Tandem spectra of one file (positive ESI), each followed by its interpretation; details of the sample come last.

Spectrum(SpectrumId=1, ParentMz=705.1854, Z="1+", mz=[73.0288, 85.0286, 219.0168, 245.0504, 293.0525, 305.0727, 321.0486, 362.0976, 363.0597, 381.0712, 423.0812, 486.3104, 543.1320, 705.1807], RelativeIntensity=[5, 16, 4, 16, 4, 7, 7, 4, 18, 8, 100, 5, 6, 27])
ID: Best formula C28H31F3N4O14 as [M+H]+; not identified further. RT = 0.3 min.
Peak assignments: 73.0288 = C3H5O2+ | 85.0286 = C4H5O2+ | 705.1807 = C28H32F3N4O14+ (precursor)

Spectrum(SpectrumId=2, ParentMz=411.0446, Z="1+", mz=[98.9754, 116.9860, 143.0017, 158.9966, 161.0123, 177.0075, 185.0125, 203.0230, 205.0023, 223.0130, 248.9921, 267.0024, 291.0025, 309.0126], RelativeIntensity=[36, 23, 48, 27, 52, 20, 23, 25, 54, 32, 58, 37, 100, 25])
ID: Ion C10H21O13P2+; neutral C10H20O13P2, RDBE 2; structure open. RT = 0.3 min.
Peak assignments: 116.9860 = H7O3P2+ | 143.0017 = C2H9O3P2+ | 158.9966 = C2H9O4P2+ | 161.0123 = C2H11O4P2+ | 177.0075 = C2H11O5P2+ | 185.0125 = C4H11O4P2+ | 203.0230 = C4H13O5P2+ | 205.0023 = C3H11O6P2+ | 223.0130 = C3H13O7P2+ | 248.9921 = C4H11O8P2+ | 267.0024 = C4H13O9P2+ | 291.0025 = C6H13O9P2+ | 309.0126 = C6H15O10P2+

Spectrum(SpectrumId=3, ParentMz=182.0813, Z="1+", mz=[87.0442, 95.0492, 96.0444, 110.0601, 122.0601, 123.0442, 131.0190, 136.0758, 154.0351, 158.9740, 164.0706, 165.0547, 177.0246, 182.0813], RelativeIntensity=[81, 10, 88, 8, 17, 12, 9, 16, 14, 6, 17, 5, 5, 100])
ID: The ion is C9H12NO3+. (p = 1.00). RT = 0.4 min.
Peak assignments: 87.0442 = C4H7O2+ (C5H5NO lost) | 95.0492 = C6H7O+ (C3H5NO2 lost) | 96.0444 = C5H6NO+ (C4H6O2 lost) | 110.0601 = C6H8NO+ (C3H4O2 lost) | 122.0601 = C7H8NO+ (C2H4O2 lost) | 123.0442 = C7H7O2+ (C2H5NO lost) | 136.0758 = C8H10NO+ (CH2O2 lost) | 164.0706 = C9H10NO2+ (H2O lost) | 165.0547 = C9H9O3+ (NH3 lost) | 182.0813 = C9H12NO3+ (precursor)
Structure candidates for C9H11NO3 [M+H]+, most likely first: 0.06 4-(4-oxo-1-pyridinyl)butanoic acid, O=C(O)CCCn1ccc(=O)cc1 | 0.04 4-(2-oxo-1-pyridinyl)butanoic acid, O=C(O)CCCn1ccccc1=O | 0.04 O=C([O-])CCC[n+]1cccc(O)c1 (in silico) | 0.86 other

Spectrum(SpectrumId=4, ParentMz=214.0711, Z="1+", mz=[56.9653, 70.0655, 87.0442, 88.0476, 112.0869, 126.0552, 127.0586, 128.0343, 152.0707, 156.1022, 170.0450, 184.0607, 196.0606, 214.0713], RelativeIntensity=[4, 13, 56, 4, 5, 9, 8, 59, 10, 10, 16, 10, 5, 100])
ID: Likely formula C9H11NO5 ([M+H]+, ion C9H12NO5+). (p = 0.75). RT = 0.4 min.
Peak assignments: 70.0655 = C4H8N+ | 87.0442 = C4H7O2+ | 126.0552 = C6H8NO2+ (C3H4O3 lost) | 128.0343 = C5H6NO3+ (C4H6O2 lost) | 152.0707 = C8H10NO2+ (CH2O3 lost) | 170.0450 = C7H8NO4+ (C2H4O lost) | 184.0607 = C8H10NO4+ (CH2O lost) | 196.0606 = C9H10NO4+ (H2O lost) | 214.0713 = C9H12NO5+ (precursor)

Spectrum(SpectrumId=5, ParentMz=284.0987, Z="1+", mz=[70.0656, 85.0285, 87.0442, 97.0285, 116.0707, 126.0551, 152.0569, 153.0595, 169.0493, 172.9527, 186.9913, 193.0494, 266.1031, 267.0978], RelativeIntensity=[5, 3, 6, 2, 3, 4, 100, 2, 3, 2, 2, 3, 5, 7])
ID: Likely formula C10H13N5O5 ([M+H]+, ion C10H14N5O5+). (p = 0.94). RT = 0.4 min.
Peak assignments: 70.0656 = C4H8N+ | 87.0442 = C4H7O2+ | 126.0551 = C6H8NO2+ | 152.0569 = C5H6N5O+
Structure candidates for C10H13N5O5 [M+H]+, most likely first: 0.10 Crotonoside, Nc1nc(O)nc2c1ncn2C1OC(CO)C(O)C1O | 0.05 Guanosine, Nc1nc2c(ncn2C2OC(CO)C(O)C2O)c(=O)[nH]1 | 0.85 other

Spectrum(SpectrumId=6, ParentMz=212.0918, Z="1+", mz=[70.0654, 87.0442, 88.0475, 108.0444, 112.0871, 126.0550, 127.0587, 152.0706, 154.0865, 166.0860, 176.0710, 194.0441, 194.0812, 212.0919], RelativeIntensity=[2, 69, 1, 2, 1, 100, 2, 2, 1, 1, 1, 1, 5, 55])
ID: Likely formula C10H13NO4 ([M+H]+, ion C10H14NO4+). (p = 0.91). RT = 0.4 min.
Peak assignments: 87.0442 = C4H7O2+ | 126.0550 = C6H8NO2+ (C4H6O2 lost) | 194.0812 = C10H12NO3+ (H2O lost) | 212.0919 = C10H14NO4+ (precursor)
Structure candidates for C10H13NO4 [M+H]+, most likely first: 0.12 4-(3-hydroxy-2-methyl-4-oxo-1-pyridinyl)butanoic acid, Cc1c(O)c(=O)ccn1CCCC(=O)O | 0.04 4-[5-hydroxy-2-(hydroxymethyl)pyridin-1-ium-1-yl]butanoate, O=C([O-])CCC[n+]1cc(O)ccc1CO | 0.84 other

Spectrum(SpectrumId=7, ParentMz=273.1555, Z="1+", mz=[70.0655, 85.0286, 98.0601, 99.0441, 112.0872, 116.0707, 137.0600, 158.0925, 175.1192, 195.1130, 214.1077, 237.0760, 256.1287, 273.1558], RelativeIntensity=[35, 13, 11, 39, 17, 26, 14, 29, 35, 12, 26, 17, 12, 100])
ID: Likely formula C11H20N4O4 ([M+H]+, ion C11H21N4O4+). Likely class: Carboxylic acids and derivatives. (p = 0.97). RT = 0.4 min.
Peak assignments: 70.0655 = C4H8N+ | 85.0286 = C4H5O2+ | 98.0601 = C5H8NO+ | 99.0441 = C5H7O2+ | 112.0872 = C5H10N3+ | 116.0707 = C5H10NO2+ | 137.0600 = C8H9O2+ | 158.0925 = C6H12N3O2+ | 175.1192 = C6H15N4O2+ (C5H6O2 lost) | 195.1130 = C10H15N2O2+ (CH6N2O2 lost) | 214.1077 = C10H16NO4+ (CH5N3 lost) | 256.1287 = C11H18N3O4+ (NH3 lost) | 273.1558 = C11H21N4O4+ (precursor)

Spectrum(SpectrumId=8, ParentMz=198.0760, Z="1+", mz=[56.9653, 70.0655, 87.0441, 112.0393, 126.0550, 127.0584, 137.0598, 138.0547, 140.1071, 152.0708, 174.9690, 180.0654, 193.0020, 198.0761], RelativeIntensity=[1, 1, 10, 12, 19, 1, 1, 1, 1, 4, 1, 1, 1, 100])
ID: The ion is C9H12NO4+. (p = 0.99). RT = 0.4 min.
Peak assignments: 87.0441 = C4H7O2+ | 112.0393 = C5H6NO2+ (C4H6O2 lost) | 126.0550 = C6H8NO2+ (C3H4O2 lost) | 137.0598 = C8H9O2+ (CH3NO2 lost) | 138.0547 = C7H8NO2+ (C2H4O2 lost) | 152.0708 = C8H10NO2+ (CH2O2 lost) | 180.0654 = C9H10NO3+ (H2O lost) | 198.0761 = C9H12NO4+ (precursor)

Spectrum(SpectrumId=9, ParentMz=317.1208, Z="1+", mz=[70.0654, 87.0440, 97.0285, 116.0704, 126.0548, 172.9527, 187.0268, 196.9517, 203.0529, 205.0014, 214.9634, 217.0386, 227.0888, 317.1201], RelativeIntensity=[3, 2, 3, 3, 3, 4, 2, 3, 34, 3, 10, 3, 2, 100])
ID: Likely formula C12H22O8 ([M+Na]+, ion C12H22NaO8+). (p = 0.92). RT = 0.4 min.
Peak assignments: 87.0440 = C4H7O2+ | 97.0285 = C5H5O2+ | 203.0529 = C6H12NaO6+ | 227.0888 = C9H16NaO5+ (C3H6O3 lost) | 317.1201 = C12H22NaO8+ (precursor)

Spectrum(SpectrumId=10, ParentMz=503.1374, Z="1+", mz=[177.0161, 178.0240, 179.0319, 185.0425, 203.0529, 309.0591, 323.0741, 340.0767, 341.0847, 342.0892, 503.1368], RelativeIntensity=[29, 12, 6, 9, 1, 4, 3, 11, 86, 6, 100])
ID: Likely formula C19H28O14 ([M+Na]+, ion C19H28NaO14+). Likely class: Organooxygen compounds. (p = 0.99). RT = 0.4 min.
Peak assignments: 177.0161 = C7H6NaO4+ | 178.0240 = C7H7NaO4+• | 179.0319 = C7H8NaO4+ | 185.0425 = C6H10NaO5+ | 309.0591 = C12H14NaO8+ | 340.0767 = C13H17NaO9+• | 341.0847 = C13H18NaO9+ | 503.1368 = C19H28NaO14+ (precursor)
Structure candidates for C19H28O14 [M+Na]+, most likely first: 0.11 COc1cc(O)cc(OC2OC(CO)C(O)C(O)C2O)c1OC1OC(CO)C(O)C(O)C1O (in silico) | 0.04 COc1c(OC2OC(CO)C(O)C(O)C2O)ccc(OC2OC(CO)C(O)C(O)C2O)c1O (in silico) | 0.04 COc1cc(OC2OC(CO)C(O)C(O)C2O)cc(O)c1OC1OC(CO)C(O)C(O)C1O (in silico) | 0.81 other

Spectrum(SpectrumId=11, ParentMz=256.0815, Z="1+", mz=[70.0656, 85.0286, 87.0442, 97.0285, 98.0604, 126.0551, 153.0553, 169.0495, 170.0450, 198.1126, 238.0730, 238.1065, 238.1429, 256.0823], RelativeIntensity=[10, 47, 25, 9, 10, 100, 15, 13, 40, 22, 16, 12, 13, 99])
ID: The ion is C11H14NO6+. (p = 1.00). RT = 0.4 min.
Peak assignments: 70.0656 = C4H8N+ | 85.0286 = C4H5O2+ | 87.0442 = C4H7O2+ | 97.0285 = C5H5O2+ | 98.0604 = C5H8NO+ | 126.0551 = C6H8NO2+ | 153.0553 = C8H9O3+ | 169.0495 = C8H9O4+ (C3H5NO2 lost) | 170.0450 = C7H8NO4+ (C4H6O2 lost) | 256.0823 = C11H14NO6+ (precursor)
Structure candidates for C11H13NO6 [M+H]+, most likely first: 0.12 2-(3-hydroxy-2-methyl-4-oxo-1-pyridinyl)pentanedioic acid, Cc1c(O)c(=O)ccn1C(CCC(=O)O)C(=O)O | 0.88 other

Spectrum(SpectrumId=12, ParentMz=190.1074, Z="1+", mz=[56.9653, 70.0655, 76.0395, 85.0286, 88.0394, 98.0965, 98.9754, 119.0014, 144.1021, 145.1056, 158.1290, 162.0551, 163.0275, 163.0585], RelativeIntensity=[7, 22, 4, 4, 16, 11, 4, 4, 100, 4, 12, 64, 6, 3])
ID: The ion is C8H16NO4+. Likely class: Carboxylic acids and derivatives. (p = 1.00). RT = 0.4 min.
Peak assignments: 70.0655 = C4H8N+ | 88.0394 = C3H6NO2+ | 98.0965 = C6H12N+ (C2H4O4 lost) | 144.1021 = C7H14NO2+ (CH2O2 lost)

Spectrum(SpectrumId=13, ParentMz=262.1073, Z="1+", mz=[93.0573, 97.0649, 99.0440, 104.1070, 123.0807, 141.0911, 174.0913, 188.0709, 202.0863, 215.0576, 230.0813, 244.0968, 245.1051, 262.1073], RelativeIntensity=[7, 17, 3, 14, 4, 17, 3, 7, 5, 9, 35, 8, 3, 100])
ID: Likely formula C14H15NO4 ([M+H]+, ion C14H16NO4+). (p = 0.74). RT = 0.4 min.
Peak assignments: 93.0573 = C6H7N+• | 97.0649 = C6H9O+ | 99.0440 = C5H7O2+ | 123.0807 = C8H11O+ | 141.0911 = C8H13O2+ | 174.0913 = C11H12NO+ (C3H4O3 lost) | 188.0709 = C11H10NO2+ (C3H6O2 lost) | 202.0863 = C12H12NO2+ (C2H4O2 lost) | 215.0576 = C12H9NO3+• | 230.0813 = C13H12NO3+ (CH4O lost) | 244.0968 = C14H14NO3+ (H2O lost) | 262.1073 = C14H16NO4+ (precursor)

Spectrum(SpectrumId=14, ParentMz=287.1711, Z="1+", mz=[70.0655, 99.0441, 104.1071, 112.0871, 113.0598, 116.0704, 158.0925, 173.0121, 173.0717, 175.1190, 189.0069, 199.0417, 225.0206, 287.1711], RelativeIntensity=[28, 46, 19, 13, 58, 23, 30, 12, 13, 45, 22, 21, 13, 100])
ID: Likely formula C12H22N4O4 ([M+H]+, ion C12H23N4O4+). Likely class: Carboxylic acids and derivatives. (p = 0.94). RT = 0.5 min.
Peak assignments: 70.0655 = C4H8N+ | 99.0441 = C5H7O2+ | 104.1071 = C5H14NO+ | 112.0871 = C5H10N3+ | 113.0598 = C6H9O2+ | 116.0704 = C5H10NO2+ | 158.0925 = C6H12N3O2+ | 173.0717 = C10H9N2O+ | 175.1190 = C6H15N4O2+ | 287.1711 = C12H23N4O4+ (precursor)
Structure candidates for C12H22N4O4 [M+H]+, most likely first: 0.13 CC(=O)CCCC(=O)NC(CCCNC(=N)N)C(=O)O (in silico) | 0.03 CCC(=O)CCC(=O)NC(CCCNC(=N)N)C(=O)O (in silico) | 0.84 other

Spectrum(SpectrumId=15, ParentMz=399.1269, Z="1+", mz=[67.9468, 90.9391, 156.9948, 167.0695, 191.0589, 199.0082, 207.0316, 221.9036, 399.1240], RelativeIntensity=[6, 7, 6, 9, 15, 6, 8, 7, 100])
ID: Not annotated. RT = 0.6 min

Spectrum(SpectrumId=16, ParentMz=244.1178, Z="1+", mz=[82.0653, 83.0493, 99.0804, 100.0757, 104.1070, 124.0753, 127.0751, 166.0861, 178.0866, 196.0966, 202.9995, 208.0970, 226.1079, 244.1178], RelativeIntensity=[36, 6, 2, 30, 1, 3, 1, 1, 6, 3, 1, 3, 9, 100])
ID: The ion is C11H18NO5+. (p = 1.00). RT = 0.7 min.
Peak assignments: 82.0653 = C5H8N+ | 83.0493 = C5H7O+ | 99.0804 = C6H11O+ | 100.0757 = C5H10NO+ | 124.0753 = C7H10NO+ | 178.0866 = C10H12NO2+ (CH6O3 lost) | 196.0966 = C10H14NO3+ (CH4O2 lost) | 208.0970 = C11H14NO3+ (2 H2O lost) | 226.1079 = C11H16NO4+ (H2O lost) | 244.1178 = C11H18NO5+ (precursor)

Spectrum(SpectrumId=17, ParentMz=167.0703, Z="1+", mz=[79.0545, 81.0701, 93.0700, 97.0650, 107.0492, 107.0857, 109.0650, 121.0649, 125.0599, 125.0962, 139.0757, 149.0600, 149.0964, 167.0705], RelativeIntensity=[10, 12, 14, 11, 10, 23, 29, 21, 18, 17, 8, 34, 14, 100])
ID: The ion is C9H11O3+. (p = 1.00). RT = 0.9 min.
Peak assignments: 79.0545 = C6H7+ (C3H4O3 lost) | 81.0701 = C6H9+ (C3H2O3 lost) | 93.0700 = C7H9+ (C2H2O3 lost) | 97.0650 = C6H9O+ (C3H2O2 lost) | 107.0492 = C7H7O+ (C2H4O2 lost) | 109.0650 = C7H9O+ (C2H2O2 lost) | 121.0649 = C8H9O+ (CH2O2 lost) | 125.0599 = C7H9O2+ (C2H2O lost) | 139.0757 = C8H11O2+ (CO lost) | 149.0600 = C9H9O2+ (H2O lost) | 167.0705 = C9H11O3+ (precursor)

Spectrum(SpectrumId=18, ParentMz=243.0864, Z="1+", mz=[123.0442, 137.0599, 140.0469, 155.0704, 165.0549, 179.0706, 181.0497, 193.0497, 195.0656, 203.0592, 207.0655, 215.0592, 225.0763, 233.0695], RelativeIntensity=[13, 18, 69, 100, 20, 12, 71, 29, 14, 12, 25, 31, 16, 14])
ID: Likely formula C11H14O6 ([M+H]+, ion C11H15O6+). Likely class: Organooxygen compounds. (p = 0.99). RT = 1.0 min.
Peak assignments: 123.0442 = C7H7O2+ | 137.0599 = C8H9O2+ | 140.0469 = C7H8O3+• | 155.0704 = C8H11O3+ (C3H4O3 lost) | 165.0549 = C9H9O3+ (C2H6O3 lost) | 179.0706 = C10H11O3+ (CH2O2 + H2O lost) | 181.0497 = C9H9O4+ (C2H6O2 lost) | 193.0497 = C10H9O4+ (CH6O2 lost) | 195.0656 = C10H11O4+ (CH4O2 lost) | 207.0655 = C11H11O4+ (2 H2O lost) | 225.0763 = C11H13O5+ (H2O lost)
Structure candidates for C11H14O6 [M+H]+, most likely first: 0.48 2,3-dihydroxy-1-(4-hydroxy-3,5-dimethoxyphenyl)propan-1-one, COc1cc(C(=O)C(O)CO)cc(OC)c1O | 0.04 methyl 2-hydroxy-2-(4-hydroxy-3,5-dimethoxyphenyl)acetate, COC(=O)C(O)c1cc(OC)c(O)c(OC)c1 | 0.48 other

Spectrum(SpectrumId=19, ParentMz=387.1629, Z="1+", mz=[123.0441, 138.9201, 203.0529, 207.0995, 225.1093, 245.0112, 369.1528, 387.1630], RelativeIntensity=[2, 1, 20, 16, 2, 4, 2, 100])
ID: Likely formula C16H28O9 ([M+Na]+, ion C16H28NaO9+). (p = 0.98). RT = 1.2 min.
Peak assignments: 123.0441 = C7H7O2+ | 203.0529 = C6H12NaO6+ | 207.0995 = C10H16NaO3+ | 225.1093 = C10H18NaO4+ | 369.1528 = C16H26NaO8+ (H2O lost) | 387.1630 = C16H28NaO9+ (precursor)

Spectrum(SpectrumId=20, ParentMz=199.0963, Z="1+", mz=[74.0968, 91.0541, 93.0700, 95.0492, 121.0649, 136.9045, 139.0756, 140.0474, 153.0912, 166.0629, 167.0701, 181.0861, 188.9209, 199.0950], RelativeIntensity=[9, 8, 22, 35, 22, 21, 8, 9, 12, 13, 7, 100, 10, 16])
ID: Likely formula C10H14O4 ([M+H]+, ion C10H15O4+). (p = 0.89). RT = 1.2 min.
Peak assignments: 91.0541 = C7H7+ | 93.0700 = C7H9+ | 95.0492 = C6H7O+ | 121.0649 = C8H9O+ (C2H6O3 lost) | 139.0756 = C8H11O2+ (C2H4O2 lost) | 153.0912 = C9H13O2+ (CH2O2 lost) | 166.0629 = C9H10O3+• | 167.0701 = C9H11O3+ (CH4O lost) | 181.0861 = C10H13O3+ (H2O lost) | 199.0950 = C10H15O4+ (precursor)

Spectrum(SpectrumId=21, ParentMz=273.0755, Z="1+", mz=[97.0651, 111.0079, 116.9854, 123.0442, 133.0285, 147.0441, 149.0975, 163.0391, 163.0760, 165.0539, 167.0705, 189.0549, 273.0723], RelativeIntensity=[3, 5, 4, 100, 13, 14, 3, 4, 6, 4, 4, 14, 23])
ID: The ion is C15H13O5+. (p = 1.00). RT = 1.3 min.
Peak assignments: 111.0079 = C5H3O3+ | 123.0442 = C7H7O2+ | 133.0285 = C8H5O2+ | 147.0441 = C9H7O2+ | 165.0539 = C9H9O3+ | 189.0549 = C11H9O3+ (C4H4O2 lost)

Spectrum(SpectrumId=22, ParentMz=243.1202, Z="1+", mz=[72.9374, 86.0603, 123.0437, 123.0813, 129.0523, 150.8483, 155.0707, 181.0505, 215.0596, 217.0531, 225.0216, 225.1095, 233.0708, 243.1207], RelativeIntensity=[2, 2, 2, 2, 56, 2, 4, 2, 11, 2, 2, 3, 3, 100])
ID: Likely formula C10H20O5 ([M+Na]+, ion C10H20NaO5+). (p = 0.97). RT = 1.4 min.
Peak assignments: 129.0523 = C4H10NaO3+ | 155.0707 = C8H11O3+ (C2H9NaO2 lost) | 225.1095 = C10H18NaO4+ (H2O lost) | 243.1207 = C10H20NaO5+ (precursor)

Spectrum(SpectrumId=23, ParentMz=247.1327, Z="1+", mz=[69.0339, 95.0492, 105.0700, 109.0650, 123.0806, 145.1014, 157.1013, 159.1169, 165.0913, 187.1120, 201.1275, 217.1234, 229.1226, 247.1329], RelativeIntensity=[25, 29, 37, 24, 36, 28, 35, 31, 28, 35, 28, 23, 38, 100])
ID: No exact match. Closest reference: Dihydroartemisinin, CC1CCC2C(C)C(O)OC3OC4(C)CCC1C32OO4 ([M+H-2H2O]+ 249.1485), shifted by -2.0157 (-H2). That gives C15H19O3+. The link is tentative. RT = 1.5 min.
Peak assignments: 69.0339 = C4H5O+ | 95.0492 = C6H7O+ | 105.0700 = C8H9+ | 109.0650 = C7H9O+ | 123.0806 = C8H11O+ | 145.1014 = C11H13+ | 157.1013 = C12H13+ (C3H6O3 lost) | 159.1169 = C12H15+ (C3H4O3 lost) | 187.1120 = C13H15O+ (C2H4O2 lost) | 201.1275 = C14H17O+ (CH2O2 lost) | 229.1226 = C15H17O2+ (H2O lost) | 247.1329 = C15H19O3+ (precursor)

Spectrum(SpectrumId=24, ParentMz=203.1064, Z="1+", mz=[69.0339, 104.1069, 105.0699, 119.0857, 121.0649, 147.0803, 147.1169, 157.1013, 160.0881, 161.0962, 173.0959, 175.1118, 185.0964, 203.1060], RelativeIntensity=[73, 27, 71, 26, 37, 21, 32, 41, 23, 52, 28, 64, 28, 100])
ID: The ion is C13H15O2+. (p = 1.00). RT = 1.6 min.
Peak assignments: 69.0339 = C4H5O+ | 105.0699 = C8H9+ (C5H6O2 lost) | 119.0857 = C9H11+ (C4H4O2 lost) | 121.0649 = C8H9O+ (C5H6O lost) | 147.0803 = C10H11O+ (C3H4O lost) | 147.1169 = C11H15+ (C2O2 lost) | 157.1013 = C12H13+ (CH2O2 lost) | 160.0881 = C11H12O+• | 161.0962 = C11H13O+ (C2H2O lost) | 173.0959 = C12H13O+ (CH2O lost) | 175.1118 = C12H15O+ (CO lost) | 185.0964 = C13H13O+ (H2O lost) | 203.1060 = C13H15O2+ (precursor)

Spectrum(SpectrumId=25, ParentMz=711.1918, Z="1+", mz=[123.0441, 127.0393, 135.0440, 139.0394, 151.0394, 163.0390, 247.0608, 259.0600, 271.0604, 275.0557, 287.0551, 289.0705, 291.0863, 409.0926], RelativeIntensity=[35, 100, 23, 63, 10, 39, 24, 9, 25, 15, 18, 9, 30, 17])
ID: Likely formula C35H34O16 ([M+H]+, ion C35H35O16+). Likely class: Flavonoids. (p = 0.96). RT = 1.7 min.
Peak assignments: 123.0441 = C7H7O2+ | 127.0393 = C6H7O3+ | 135.0440 = C8H7O2+ | 139.0394 = C7H7O3+ | 151.0394 = C8H7O3+ | 163.0390 = C9H7O3+ | 247.0608 = C13H11O5+ | 259.0600 = C14H11O5+ | 271.0604 = C15H11O5+ | 275.0557 = C14H11O6+ | 287.0551 = C15H11O6+ | 289.0705 = C15H13O6+ | 291.0863 = C15H15O6+ | 409.0926 = C22H17O8+
Structure candidates for C35H34O16 [M+H]+, most likely first: 0.16 Oc1cc(O)c2c(c1)OC(c1ccc(O)c(O)c1)C(OC1OCC(O)C(O)C1O)C2c1c(O)cc(O)c2c1OC(c1ccc(O)c(O)c1)C(O)C2 (in silico) | 0.06 Oc1cc(O)c2c(c1)OC(c1ccc(O)c(O)c1)C(O)C2c1c(OC2OCC(O)C(O)C2O)cc(O)c2c1OC(c1ccc(O)c(O)c1)C(O)C2 | 0.78 other

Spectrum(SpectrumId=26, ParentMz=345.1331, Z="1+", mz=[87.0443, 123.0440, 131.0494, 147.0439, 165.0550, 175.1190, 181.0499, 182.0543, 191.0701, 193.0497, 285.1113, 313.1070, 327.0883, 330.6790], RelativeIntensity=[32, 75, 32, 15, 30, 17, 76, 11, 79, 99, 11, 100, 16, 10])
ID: Formula C19H20O6 ([M+H]+), rings plus double bonds: 10. No structure assigned. RT = 1.7 min.
Peak assignments: 87.0443 = C4H7O2+ | 123.0440 = C7H7O2+ | 131.0494 = C9H7O+ | 147.0439 = C9H7O2+ | 165.0550 = C9H9O3+ | 181.0499 = C9H9O4+ | 191.0701 = C11H11O3+ | 193.0497 = C10H9O4+ | 285.1113 = C17H17O4+ (C2H4O2 lost) | 313.1070 = C18H17O5+ (CH4O lost)

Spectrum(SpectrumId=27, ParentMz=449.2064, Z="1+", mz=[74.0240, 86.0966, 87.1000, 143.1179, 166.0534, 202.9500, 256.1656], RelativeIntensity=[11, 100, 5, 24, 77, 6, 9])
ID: Likely formula C18H32N4O7S ([M+H]+, ion C18H33N4O7S+). Likely class: Polypeptides. (p = 0.97). RT = 1.7 min.
Peak assignments: 74.0240 = C2H4NO2+ | 86.0966 = C5H12N+ | 143.1179 = C7H15N2O+ | 166.0534 = C5H12NO3S+ | 256.1656 = C12H22N3O3+
Structure candidates for C18H32N4O7S [M+H]+, most likely first: 0.06 CC(=O)NC(C)C(=O)NCC(=O)NC(CC(C)C)C(=O)NC(CCS(C)=O)C(=O)O (in silico) | 0.04 CCC(C)C(NC(=O)CNC(=O)C(C)NC(C)=O)C(=O)NC(CCS(C)=O)C(=O)O (in silico) | 0.90 other

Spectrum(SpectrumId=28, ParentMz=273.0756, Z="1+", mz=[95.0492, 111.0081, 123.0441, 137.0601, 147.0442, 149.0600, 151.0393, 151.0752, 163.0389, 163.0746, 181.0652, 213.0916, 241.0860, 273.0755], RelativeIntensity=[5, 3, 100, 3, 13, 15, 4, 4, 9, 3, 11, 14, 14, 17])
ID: The ion is C15H13O5+. (p = 1.00). RT = 1.8 min.
Peak assignments: 95.0492 = C6H7O+ | 123.0441 = C7H7O2+ | 147.0442 = C9H7O2+ | 149.0600 = C9H9O2+ | 163.0389 = C9H7O3+ | 181.0652 = C13H9O+ (C2H4O4 lost) | 273.0755 = C15H13O5+ (precursor)
Structure candidates, most likely first: 0.08 3-Hydroxyphloretin, O=C(CCc1ccc(O)c(O)c1)c1c(O)cc(O)cc1O as [M+H-H2O]+ | 0.04 Oc1ccc2c(c1)OCC1c3c(O)cc(O)cc3OC21 as [M+H]+ (in silico) | 0.03 3,4,9-Trihydroxypterocarpan, Oc1ccc2c(c1)OC1c3ccc(O)c(O)c3OCC21 as [M+H]+ | 0.85 other

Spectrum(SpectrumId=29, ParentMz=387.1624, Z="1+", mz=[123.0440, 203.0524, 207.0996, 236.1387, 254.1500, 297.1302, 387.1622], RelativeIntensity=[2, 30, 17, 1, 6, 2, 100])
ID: Likely formula C16H28O9 ([M+Na]+, ion C16H28NaO9+). (p = 0.96). RT = 1.8 min.
Peak assignments: 123.0440 = C7H7O2+ | 203.0524 = C6H12NaO6+ | 207.0996 = C10H16NaO3+ | 297.1302 = C13H22NaO6+ (C3H6O3 lost) | 387.1622 = C16H28NaO9+ (precursor)

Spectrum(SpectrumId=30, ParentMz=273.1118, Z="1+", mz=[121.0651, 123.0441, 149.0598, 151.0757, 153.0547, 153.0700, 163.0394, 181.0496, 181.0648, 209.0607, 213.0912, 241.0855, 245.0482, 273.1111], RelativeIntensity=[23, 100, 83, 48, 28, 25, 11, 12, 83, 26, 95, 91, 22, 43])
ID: Likely formula C16H16O4 ([M+H]+, ion C16H17O4+). Likely class: Stilbenes. (p = 0.97). RT = 1.9 min.
Peak assignments: 121.0651 = C8H9O+ | 123.0441 = C7H7O2+ | 149.0598 = C9H9O2+ | 151.0757 = C9H11O2+ | 153.0547 = C8H9O3+ | 153.0700 = C12H9+ | 163.0394 = C9H7O3+ | 181.0496 = C9H9O4+ (C7H8 lost) | 181.0648 = C13H9O+ (C3H8O3 lost) | 209.0607 = C14H9O2+ (C2H8O2 lost) | 213.0912 = C14H13O2+ (C2H4O2 lost) | 241.0855 = C15H13O3+ (CH4O lost) | 273.1111 = C16H17O4+ (precursor)
Structure candidates for C16H16O4 [M+H]+, most likely first: 0.30 3,3'-dimethoxystilbene-4,4'-diol, COc1cc(C=Cc2ccc(O)c(OC)c2)ccc1O | 0.07 COc1ccc(C=Cc2ccc(OC)c(O)c2)cc1O | 0.06 COc1cc(C=Cc2cccc(OC)c2O)ccc1O | 0.57 other

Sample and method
Instrument: Q Exactive
Study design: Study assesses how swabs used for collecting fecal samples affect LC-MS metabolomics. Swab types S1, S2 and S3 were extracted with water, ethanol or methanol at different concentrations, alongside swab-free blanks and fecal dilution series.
Run type: blank
Method: C18 RP-UHPLC Q Exactive positive
Title: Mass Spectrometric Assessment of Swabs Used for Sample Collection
Tags: Swab, metabolomics, GNPS, feces
Repository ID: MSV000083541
